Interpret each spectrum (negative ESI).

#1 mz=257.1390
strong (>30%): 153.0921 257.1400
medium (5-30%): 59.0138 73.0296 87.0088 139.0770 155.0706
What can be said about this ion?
The ion is C13H21O5-. RT = 8.1 min Collision energy 30.
Peak formulas, by exact mass: 257.1400 precursor; 155.0706 C8H11O3-; 153.0921 C9H13O2-; 139.0770 C8H11O2-; 87.0088 C3H3O3-; 73.0296 C3H5O2-; 59.0138 C2H3O2-

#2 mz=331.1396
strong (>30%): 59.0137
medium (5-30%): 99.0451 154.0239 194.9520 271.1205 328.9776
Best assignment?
The ion is C15H23O8-. RT = 8.1 min Collision energy 30.
Peak formulas, by exact mass: 99.0451 C5H7O2-; 59.0137 C2H3O2-

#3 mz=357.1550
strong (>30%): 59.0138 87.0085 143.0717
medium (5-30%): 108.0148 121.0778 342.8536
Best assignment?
The ion is C17H25O8-. RT = 8.1 min Collision energy 30.
Peak formulas, by exact mass: 143.0717 C7H11O3-; 87.0085 C3H3O3-; 59.0138 C2H3O2-

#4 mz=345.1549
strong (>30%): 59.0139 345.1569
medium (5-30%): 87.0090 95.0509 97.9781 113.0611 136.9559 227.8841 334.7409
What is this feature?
The ion is C16H25O8-. RT = 8.1 min Collision energy 30.
Peak formulas, by exact mass: 345.1569 precursor; 113.0611 C6H9O2-; 95.0509 C6H7O-; 87.0090 C3H3O3-; 59.0139 C2H3O2-

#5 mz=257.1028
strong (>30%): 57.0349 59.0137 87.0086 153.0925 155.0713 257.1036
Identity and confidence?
The ion is C12H17O6-. RT = 8.1 min Collision energy 30.
Peak formulas, by exact mass: 257.1036 precursor; 155.0713 C8H11O3-; 153.0925 C9H13O2-; 87.0086 C3H3O3-; 59.0137 C2H3O2-; 57.0349 C3H5O-

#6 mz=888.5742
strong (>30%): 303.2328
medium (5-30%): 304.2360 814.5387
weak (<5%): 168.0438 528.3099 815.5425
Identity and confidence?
phosphatidylcholine; PC 20:4_20:4; C48H80NO8P; [M+CH3COO]-. Chain lengths come from the fragments; sn-positions and double-bond positions are open. RT = 8.1 min Collision energy 30.
Peak formulas, by exact mass: 814.5387 C47H77NO8P-; 528.3099 C27H47NO7P-; 303.2328 C20H31O2-

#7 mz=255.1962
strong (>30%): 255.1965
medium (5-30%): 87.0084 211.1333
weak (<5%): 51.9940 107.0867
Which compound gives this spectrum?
The ion is C15H27O3-. RT = 8.1 min Collision energy 30.
Peak formulas, by exact mass: 255.1965 precursor; 211.1333 C12H19O3-; 107.0867 C8H11-; 87.0084 C3H3O3-

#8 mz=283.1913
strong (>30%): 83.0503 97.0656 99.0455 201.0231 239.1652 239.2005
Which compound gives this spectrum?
The ion is C16H27O4-. RT = 8.1 min Collision energy 30.
Peak formulas, by exact mass: 239.1652 C14H23O3-; 99.0455 C5H7O2-; 97.0656 C6H9O-; 83.0503 C5H7O-

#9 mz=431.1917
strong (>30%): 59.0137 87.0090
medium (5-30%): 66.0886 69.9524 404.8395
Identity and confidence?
The ion is C20H31O10-. RT = 8.1 min Collision energy 30.
Peak formulas, by exact mass: 87.0090 C3H3O3-; 59.0137 C2H3O2-

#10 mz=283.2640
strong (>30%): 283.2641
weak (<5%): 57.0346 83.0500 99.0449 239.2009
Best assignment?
The ion is C18H35O2-. Likely class: Fatty Acyls. May be an in-source fragment. RT = 8.1 min Collision energy 30.
Peak formulas, by exact mass: 283.2641 precursor; 239.2009 C15H27O2-; 99.0449 C5H7O2-; 83.0500 C5H7O-; 57.0346 C3H5O-

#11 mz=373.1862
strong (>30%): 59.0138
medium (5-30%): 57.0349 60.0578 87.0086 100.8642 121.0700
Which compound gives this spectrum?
The ion is C18H29O8-. RT = 8.1 min Collision energy 30.
Peak formulas, by exact mass: 87.0086 C3H3O3-; 59.0138 C2H3O2-; 57.0349 C3H5O-

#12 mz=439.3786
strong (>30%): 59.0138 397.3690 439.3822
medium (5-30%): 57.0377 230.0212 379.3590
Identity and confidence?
No confident match or formula. RT = 8.1 min Collision energy 30.

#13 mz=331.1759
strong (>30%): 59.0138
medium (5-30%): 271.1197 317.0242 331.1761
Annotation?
The ion is C16H27O7-. RT = 8.1 min Collision energy 30.
Peak formulas, by exact mass: 331.1761 precursor; 59.0138 C2H3O2-

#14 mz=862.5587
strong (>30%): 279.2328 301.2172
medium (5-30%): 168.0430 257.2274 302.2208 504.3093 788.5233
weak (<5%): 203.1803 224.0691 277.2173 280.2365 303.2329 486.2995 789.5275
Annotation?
phosphatidylcholine; PC 18:2_20:5; C46H78NO8P; [M+CH3COO]-. Chain lengths come from the fragments; sn-positions and double-bond positions are open. RT = 8.1 min Collision energy 30.
Peak formulas, by exact mass: 788.5233 C45H75NO8P-; 504.3093 C25H47NO7P-; 301.2172 C20H29O2-; 279.2328 C18H31O2-; 257.2274 C19H29-; 224.0691 C7H15NO5P-; 168.0430 C4H11NO4P-

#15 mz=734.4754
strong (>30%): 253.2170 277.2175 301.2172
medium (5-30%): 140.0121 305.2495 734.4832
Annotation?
phosphatidylethanolamine; PE 36:6; C41H70NO8P; [M-H]-. Only the total of carbons and double bonds is known. RT = 8.1 min Collision energy 30.
Peak formulas, by exact mass: 734.4832 precursor; 301.2172 C20H29O2-; 277.2175 C18H29O2-; 253.2170 C16H29O2-; 140.0121 C2H7NO4P-

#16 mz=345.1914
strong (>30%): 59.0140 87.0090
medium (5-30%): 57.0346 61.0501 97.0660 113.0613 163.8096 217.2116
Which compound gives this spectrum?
The ion is C17H29O7-. RT = 8.1 min Collision energy 30.
Peak formulas, by exact mass: 113.0613 C6H9O2-; 97.0660 C6H9O-; 87.0090 C3H3O3-; 59.0140 C2H3O2-; 57.0346 C3H5O-

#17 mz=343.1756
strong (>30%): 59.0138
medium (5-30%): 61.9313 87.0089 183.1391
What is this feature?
The ion is C17H27O7-. RT = 8.1 min Collision energy 30.
Peak formulas, by exact mass: 183.1391 C11H19O2-; 87.0089 C3H3O3-; 59.0138 C2H3O2-

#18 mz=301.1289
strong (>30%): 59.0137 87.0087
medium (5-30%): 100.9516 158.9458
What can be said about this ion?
The ion is C14H21O7-. RT = 8.1 min Collision energy 30.
Peak formulas, by exact mass: 87.0087 C3H3O3-; 59.0137 C2H3O2-

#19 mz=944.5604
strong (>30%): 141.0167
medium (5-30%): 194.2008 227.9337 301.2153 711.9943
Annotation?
No confident match or formula. RT = 8.1 min Collision energy 30.

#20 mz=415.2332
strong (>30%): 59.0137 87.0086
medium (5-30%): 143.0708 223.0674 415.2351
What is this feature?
The ion is C21H35O8-. RT = 8.1 min Collision energy 30.
Peak formulas, by exact mass: 415.2351 precursor; 143.0708 C7H11O3-; 87.0086 C3H3O3-; 59.0137 C2H3O2-

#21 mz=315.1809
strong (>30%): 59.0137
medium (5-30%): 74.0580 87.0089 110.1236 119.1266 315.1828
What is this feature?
The ion is C16H27O6-. RT = 8.1 min Collision energy 30.
Peak formulas, by exact mass: 315.1828 precursor; 87.0089 C3H3O3-; 59.0137 C2H3O2-

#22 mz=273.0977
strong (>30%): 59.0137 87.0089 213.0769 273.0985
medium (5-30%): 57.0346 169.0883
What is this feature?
The ion is C12H17O7-. RT = 8.1 min Collision energy 30.
Peak formulas, by exact mass: 273.0985 precursor; 213.0769 C10H13O5-; 87.0089 C3H3O3-; 59.0137 C2H3O2-; 57.0346 C3H5O-

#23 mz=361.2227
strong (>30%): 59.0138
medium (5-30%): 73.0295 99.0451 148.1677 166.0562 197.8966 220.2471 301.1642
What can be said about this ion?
The ion is C18H33O7-. RT = 8.1 min Collision energy 30.
Peak formulas, by exact mass: 99.0451 C5H7O2-; 73.0295 C3H5O2-; 59.0138 C2H3O2-

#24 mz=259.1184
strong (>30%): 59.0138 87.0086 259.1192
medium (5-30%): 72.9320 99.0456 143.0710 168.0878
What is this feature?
The ion is C12H19O6-. RT = 8.1 min Collision energy 30.
Peak formulas, by exact mass: 259.1192 precursor; 143.0710 C7H11O3-; 99.0456 C5H7O2-; 87.0086 C3H3O3-; 59.0138 C2H3O2-

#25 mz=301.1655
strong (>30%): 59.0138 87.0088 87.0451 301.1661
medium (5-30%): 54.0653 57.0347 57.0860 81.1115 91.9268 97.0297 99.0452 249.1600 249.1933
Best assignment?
The ion is C15H25O6-. RT = 8.1 min Collision energy 30.
Peak formulas, by exact mass: 301.1661 precursor; 99.0452 C5H7O2-; 97.0297 C5H5O2-; 87.0451 C4H7O2-; 87.0088 C3H3O3-; 59.0138 C2H3O2-; 57.0347 C3H5O-

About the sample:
Organism: Caenorhabditis elegans
MS platform: Thermo Orbitrap ID-X Tribrid
Study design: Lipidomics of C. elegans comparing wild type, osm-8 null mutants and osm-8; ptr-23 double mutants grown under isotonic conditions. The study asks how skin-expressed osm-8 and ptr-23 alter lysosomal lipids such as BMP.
Run details: genotype: wild type; time: day 1 adult; method: negative mode lipidomics, C18; medium: NGM plates with OP50, 51 mM NaCl; material: whole worms (day 1 adults)
Title: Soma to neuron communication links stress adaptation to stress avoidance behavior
